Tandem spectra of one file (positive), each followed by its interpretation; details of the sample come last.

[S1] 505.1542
- 505.1559,5 <C21H29O14+ (precursor)>
- 369.1172,2
- 351.1070,3
- 207.0655,100 <C11H11O4+>
- 179.0705,7 <C10H11O3+>
- 178.0580,5
- 177.0548,16 <C10H9O3+>
- 175.0391,43 <C10H7O3+>
- 151.0757,10 <C9H11O2+>
- 147.0765,14
- 147.0441,16 <C9H7O2+>
- 145.0289,7 <C9H5O2+>
- 137.0606,9 <C8H9O2+>
- 130.0501,10
- 119.0495,20 <C8H7O+>
- 91.0543,6 <C7H7+>
- 84.0446,3
Composition C21H29O14+; not identified further. Likely class: Fatty Acyls. Eluted at 128 s.

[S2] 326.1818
- 164.0427,12
- 163.0600,7 <C6H11O5+>
- 163.0392,10 <C9H7O3+>
- 147.1382,2
- 147.1017,7 <C7H15O3+>
- 145.0497,63 <C6H9O4+>
- 129.1278,7 <C8H17O+>
- 127.0391,34 <C6H7O3+>
- 119.1068,2
- 111.1172,6 <C8H15+>
- 109.0286,10 <C6H5O2+>
- 101.0965,27 <C6H13O+>
- 99.0442,5 <C5H7O2+>
- 97.0286,25 <C5H5O2+>
- 91.0391,8 <C3H7O3+>
- 87.0442,2
- 85.0286,100 <C4H5O2+>
- 83.0858,34 <C6H11+>
- 81.0338,5 <C5H5O+>
C13H28NO8+; most likely C13H24O8 as [M+NH4]+. No structure assigned. Likely class: Fatty Acyls. Eluted at 128 s.

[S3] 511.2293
- 493.1130,5
- 369.1165,3
- 351.1076,5 <C17H19O8+>
- 305.1699,3
- 207.0655,100 <C11H11O4+>
- 175.0392,37 <C10H7O3+>
- 163.0392,5 <C9H7O3+>
- 147.0442,8 <C9H7O2+>
- 143.1181,96 <C7H15N2O+>
- 125.1075,32 <C7H13N2+>
- 119.0494,6 <C8H7O+>
- 91.0545,2
- 83.0606,4
C24H35N2O10+; most likely C24H34N2O10 as [M+H]+. No structure assigned. Eluted at 146 s.

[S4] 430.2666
- 251.1856,100 <C12H27O5+>
- 251.1324,2
- 233.1751,3
- 193.1433,3
- 175.1332,17 <C9H19O3+>
- 135.1020,3
- 117.0911,60 <C6H13O2+>
- 99.0807,3
- 85.0286,5 <C4H5O2+>
C18H40NO10+; most likely C18H36O10 as [M+NH4]+. No structure assigned. Likely class: Organooxygen compounds. Eluted at 127 s.

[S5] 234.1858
- 234.1855,53 <C15H24NO+ (precursor)>
- 216.1751,100 <C15H22N+ (H2O lost)>
- 174.1273,2
- 161.1200,3
- 160.1122,19 <C11H14N+ (C4H10O lost)>
C15H24NO+; most likely C15H23NO as [M+H]+. No structure assigned. Eluted at 145 s.
Candidates for C15H23NO [M+H]+, with the chance of each: Cananodine, Cc1ccc2c(n1)CC(C(C)(C)O)CCC2C, p=10% | not listed, p=90%

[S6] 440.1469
- 423.1222,38 <C19H23N2O7S+ (NH3 lost)>
- 422.1378,56 <C19H24N3O6S+ (H2O lost)>
- 405.1111,10 <C19H21N2O6S+ (H2O + NH3 lost)>
- 404.1276,15 <C19H22N3O5S+ (2 H2O lost)>
- 363.1015,4
- 362.1194,4
- 319.1285,4
- 318.1257,12 <C13H22N2O5S+•>
- 317.1375,23
- 304.1171,4
- 302.1028,11
- 301.1183,100 <C16H17N2O4+>
- 285.1244,20
- 283.1082,30 <C16H15N2O3+>
- 278.1020,4 <C14H16NO5+>
- 260.0915,6
- 259.1077,16 <C14H15N2O3+>
- 256.0979,6
- 255.1134,48 <C15H15N2O2+>
- 243.1128,6 <C14H15N2O2+>
- 241.0975,19 <C14H13N2O2+>
- 241.0656,4
- 240.0926,3
- 235.1090,3
- 218.0810,6 <C12H12NO3+>
- 199.1328,12 <C11H19O3+>
- 174.1275,6 <C12H16N+>
- 146.0271,38 <C5H8NO2S+>
- 139.1116,3
- 127.0393,3
- 105.0005,3
- 100.0217,12 <C4H6NS+>
C19H26N3O7S+; most likely C19H25N3O7S as [M+H]+. No structure assigned. Eluted at 120 s.

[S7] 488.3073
- 447.3467,2
- 309.2271,97 <C15H33O6+>
- 251.1864,4
- 233.1751,8 <C12H25O4+>
- 205.0993,2
- 193.1436,9 <C9H21O4+>
- 178.0582,11
- 177.0549,15 <C10H9O3+>
- 175.1330,36 <C9H19O3+>
- 163.0393,12 <C9H7O3+>
- 145.0286,3
- 135.1015,3
- 127.0389,4 <C6H7O3+>
- 117.0911,100 <C6H13O2+>
- 115.0756,3
- 109.0287,2
- 101.0961,3
- 99.0806,4
- 97.0286,2
- 85.0286,7 <C4H5O2+>
C21H46NO11+; most likely C21H42O11 as [M+NH4]+. No structure assigned. Eluted at 149 s.
Candidates for C21H42O11 [M+NH4]+, with the chance of each: CC(O)COC(C)COC(C)COC(C)COC(C)COC1OC(CO)C(O)C(O)C1O (in silico), p=9% | CC(CO)OCC(C)OCC(C)OCC(C)OCC(C)OC1OC(CO)C(O)C(O)C1O (in silico), p=9% | not listed, p=82%

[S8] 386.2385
- 224.1650,3
- 224.1315,6
- 224.0951,3
- 207.1593,98 <C10H23O4+>
- 207.0644,5
- 189.0939,4
- 168.8101,3
- 131.1069,100 <C7H15O2+>
- 127.0391,4
- 123.1172,3
- 117.0913,13 <C6H13O2+>
- 85.0286,16 <C4H5O2+>
C16H36NO9+; most likely C16H32O9 as [M+NH4]+. No structure assigned. Eluted at 126 s.

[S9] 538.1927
- 538.1924,33 <C25H32NO12+ (precursor)>
- 520.1821,18 <C25H30NO11+ (H2O lost)>
- 369.1179,4 <C17H21O9+>
- 351.1078,6 <C17H19O8+>
- 340.1198,4 <C19H18NO5+>
- 332.1331,7 <C14H22NO8+>
- 207.0656,100 <C11H11O4+>
- 191.0342,4
- 175.0392,34 <C10H7O3+>
- 170.0814,54 <C8H12NO3+>
- 152.0709,59 <C8H10NO2+>
- 147.0442,8 <C9H7O2+>
- 134.0601,10 <C8H8NO+>
- 124.0758,13 <C7H10NO+>
- 119.0494,5 <C8H7O+>
- 108.0812,3
- 106.0653,13 <C7H8N+>
Composition C25H32NO12+; not identified further. Eluted at 135 s.

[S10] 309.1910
- 294.0897,4
- 291.1227,2
- 147.1382,4
- 147.0807,4
- 147.0444,17 <C9H7O2+>
- 145.0498,24 <C6H9O4+>
- 129.1275,83 <C8H17O+>
- 127.0390,27 <C6H7O3+>
- 111.1170,77 <C8H15+>
- 109.0285,8 <C6H5O2+>
- 101.0961,17 <C6H13O+>
- 99.0440,3
- 97.0285,24 <C5H5O2+>
- 91.0392,3
- 85.0286,100 <C4H5O2+>
- 83.0857,30 <C6H11+>
- 81.0337,6 <C5H5O+>
C14H29O7+; most likely C14H28O7 as [M+H]+. No structure assigned. Likely class: Fatty Acyls. Eluted at 126 s.

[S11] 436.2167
- 340.0795,3
- 316.0805,3
- 286.0683,3
- 239.1644,8 <C14H23O3+>
- 239.1284,7 <C13H19O4+>
- 231.0508,16 <C9H11O7+>
- 221.1534,6 <C14H21O2+>
- 213.0403,3
- 170.1539,3
- 159.0294,14 <C6H7O5+>
- 153.1277,12 <C10H17O+>
- 145.0498,24 <C6H9O4+>
- 135.1170,84 <C10H15+>
- 133.1012,3
- 128.0706,3
- 127.0391,62 <C6H7O3+>
- 123.1169,3
- 123.0443,3
- 119.0857,3
- 109.1013,8 <C8H13+>
- 109.0286,20 <C6H5O2+>
- 107.0856,100 <C8H11+>
- 105.0697,7 <C8H9+>
- 105.0184,53 <C3H5O4+>
- 99.0442,6 <C5H7O2+>
- 97.0649,3
- 97.0286,30 <C5H5O2+>
- 95.0856,19 <C7H11+>
- 93.0701,83 <C7H9+>
- 91.0544,12 <C7H7+>
- 87.0080,20 <C3H3O3+>
- 86.0601,12
- 85.0286,54 <C4H5O2+>
- 81.0702,11 <C6H9+>
- 81.0338,10 <C5H5O+>
- 79.0547,9 <C6H7+>
Composition C19H34NO10+; not identified further. Eluted at 151 s.

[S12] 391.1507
- 391.1480,6 <C19H23N2O7+ (precursor)>
- 373.1402,42 <C19H21N2O6+ (H2O lost)>
- 359.1242,48 <C18H19N2O6+ (CH4O lost)>
- 341.1139,20 <C18H17N2O5+ (CH6O2 lost)>
- 331.1287,10 <C17H19N2O5+ (C2H4O2 lost)>
- 323.1029,3
- 313.1181,100 <C17H17N2O4+ (C2H6O3 lost)>
- 301.1178,6 <C16H17N2O4+ (C3H6O3 lost)>
- 297.1239,4 <C17H17N2O3+ (C2H6O4 lost)>
- 295.1078,20 <C17H15N2O3+ (C2H8O4 lost)>
- 285.1229,10 <C16H17N2O3+>
- 283.1079,4
- 267.1128,15 <C16H15N2O2+>
- 257.1284,4 <C15H17N2O2+>
- 255.1133,3
- 253.0971,5 <C15H13N2O2+>
- 245.1288,11 <C14H17N2O2+>
- 239.1178,5 <C15H15N2O+>
- 229.1000,2
- 225.1030,4 <C14H13N2O+>
- 211.0869,4
- 201.0909,2
- 149.0236,3
C19H23N2O7+; most likely C19H22N2O7 as [M+H]+. No structure assigned. Eluted at 143 s.
Candidates for C19H22N2O7 [M+H]+, with the chance of each: Cc1c(C=O)[nH]c(Cc2[nH]c(C(=O)O)c(C)c2CCC(=O)O)c1CCC(=O)O, p=16% | not listed, p=84%

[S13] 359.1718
- 197.1175,100 <C11H17O3+>
- 179.1069,15 <C11H15O2+>
- 167.1069,16 <C10H15O2+>
- 161.0964,3
- 151.1119,5 <C10H15O+>
- 149.0964,2
- 137.0599,4
- 133.1013,6 <C10H13+>
- 121.1012,2
- 119.0857,2
- 107.0857,15 <C8H11+>
- 85.0286,6 <C4H5O2+>
C17H27O8+; most likely C17H26O8 as [M+H]+. No structure assigned. Eluted at 132 s.

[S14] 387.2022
- 387.2013,4 <C19H31O8+ (precursor)>
- 225.1489,100 <C13H21O3+>
- 207.1382,9 <C13H19O2+>
- 207.0656,29 <C11H11O4+>
- 189.1276,9 <C13H17O+>
- 177.1279,2
- 175.0392,16 <C10H7O3+>
- 165.1277,6 <C11H17O+>
- 161.1327,4
- 151.1117,4
- 149.0963,6 <C10H13O+>
- 147.1170,9 <C11H15+>
- 147.0443,5 <C9H7O2+>
- 145.0497,4 <C6H9O4+>
- 137.0963,6 <C9H13O+>
- 127.0391,6 <C6H7O3+>
- 121.1015,2
- 119.0857,2
- 119.0493,4
- 115.0756,5 <C6H11O2+>
- 109.0650,2
- 109.0285,2
- 107.0858,2
- 105.0700,2
- 97.0285,4
- 91.0544,2
- 85.0286,15 <C4H5O2+>
- 81.0338,2
C19H31O8+; most likely C19H30O8 as [M+H]+. No structure assigned. Eluted at 129 s.
Candidates for C19H30O8 [M+H]+, with the chance of each: CC1=CC(=O)CC(C)(C)C1=CC(O)C(C)OC1OC(CO)C(O)C(O)C1O, p=10% | not listed, p=90%

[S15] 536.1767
- 325.0923,3
- 307.0803,4 <C15H15O7+>
- 212.0921,46 <C10H14NO4+>
- 195.0653,5 <C10H11O4+>
- 181.0502,2
- 163.0392,75 <C9H7O3+>
- 151.0392,100 <C8H7O3+>
- 145.0285,3
- 135.0442,2
Composition C25H30NO12+; not identified further. Eluted at 143 s.

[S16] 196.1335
- 196.1333,13 <C11H18NO2+ (precursor)>
- 178.1225,3
- 154.1228,100 <C9H16NO+ (C2H2O lost)>
- 137.0962,49 <C9H13O+ (C2H5NO lost)>
- 136.1122,8 <C9H14N+ (C2H4O2 lost)>
- 109.1013,11 <C8H13+ (C3H5NO2 lost)>
- 109.0649,31 <C7H9O+ (C4H9NO lost)>
Composition C11H18NO2+; not identified further. Eluted at 141 s.

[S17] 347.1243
- 347.1245,100 <C17H19N2O6+ (precursor)>
- 329.1127,13 <C17H17N2O5+ (H2O lost)>
- 319.1290,10 <C16H19N2O5+ (CO lost)>
- 311.1022,11 <C17H15N2O4+ (2 H2O lost)>
- 301.1190,34 <C16H17N2O4+ (CH2O2 lost)>
- 287.1023,37 <C15H15N2O4+ (C2H4O2 lost)>
- 286.1072,5 <C16H16NO4+ (CH3NO2 lost)>
- 284.0936,4
- 283.1073,15 <C16H15N2O3+ (CH2O2 + H2O lost)>
- 269.0928,13 <C15H13N2O3+ (C2H6O3 lost)>
- 268.0976,18 <C16H14NO3+ (CH5NO3 lost)>
- 267.1139,3 <C16H15N2O2+ (CH4O4 lost)>
- 259.1079,8 <C14H15N2O3+ (C3H4O3 lost)>
- 258.1128,3 <C15H16NO3+ (C2H3NO3 lost)>
- 256.0966,4 <C15H14NO3+ (C2H5NO3 lost)>
- 255.1132,5 <C15H15N2O2+ (C2H4O4 lost)>
- 241.0975,27 <C14H13N2O2+>
- 240.1026,5 <C15H14NO2+>
- 237.7645,3
- 226.0862,22 <C14H12NO2+>
- 213.1023,3 <C13H13N2O+>
- 185.1175,22
- 182.0811,10 <C9H12NO3+>
- 167.1070,13 <C10H15O2+>
- 166.0501,19 <C8H8NO3+>
- 164.0708,27 <C9H10NO2+>
- 147.8568,2
- 139.1116,4 <C9H15O+>
- 138.0550,13 <C7H8NO2+>
- 121.1016,3 <C9H13+>
- 92.0497,5 <C6H6N+>
C17H19N2O6+; most likely C17H18N2O6 as [M+H]+. No structure assigned. Eluted at 123 s.

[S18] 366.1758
- 249.0609,8 <C9H13O8+>
- 231.0504,26
- 213.0395,5
- 189.0392,3
- 169.1227,8 <C10H17O2+>
- 159.0291,12 <C6H7O5+>
- 151.1119,5 <C10H15O+>
- 145.0496,34 <C6H9O4+>
- 127.0391,87 <C6H7O3+>
- 123.1171,6 <C9H15+>
- 109.0285,27 <C6H5O2+>
- 105.0184,100 <C3H5O4+>
- 99.0444,12 <C5H7O2+>
- 97.0285,27 <C5H5O2+>
- 87.0079,30 <C3H3O3+>
- 85.0286,71 <C4H5O2+>
- 81.0339,11 <C5H5O+>
C15H28NO9+; most likely C15H24O9 as [M+NH4]+. No structure assigned. Eluted at 143 s.
Candidates for C15H24O9 [M+NH4]+, with the chance of each: CCC=CCCOC1OC(COC(=O)CC(=O)O)C(O)C(O)C1O, p=43% | not listed, p=57%

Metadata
Source: Cucumis melo
MS platform: Q Exactive
Study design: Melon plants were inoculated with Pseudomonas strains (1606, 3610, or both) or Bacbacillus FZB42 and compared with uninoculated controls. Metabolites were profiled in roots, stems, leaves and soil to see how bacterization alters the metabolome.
Material: leaf 3
Treatment: Pseudomonas 1606 and 3610 together
Title: bacterized plants
MassIVE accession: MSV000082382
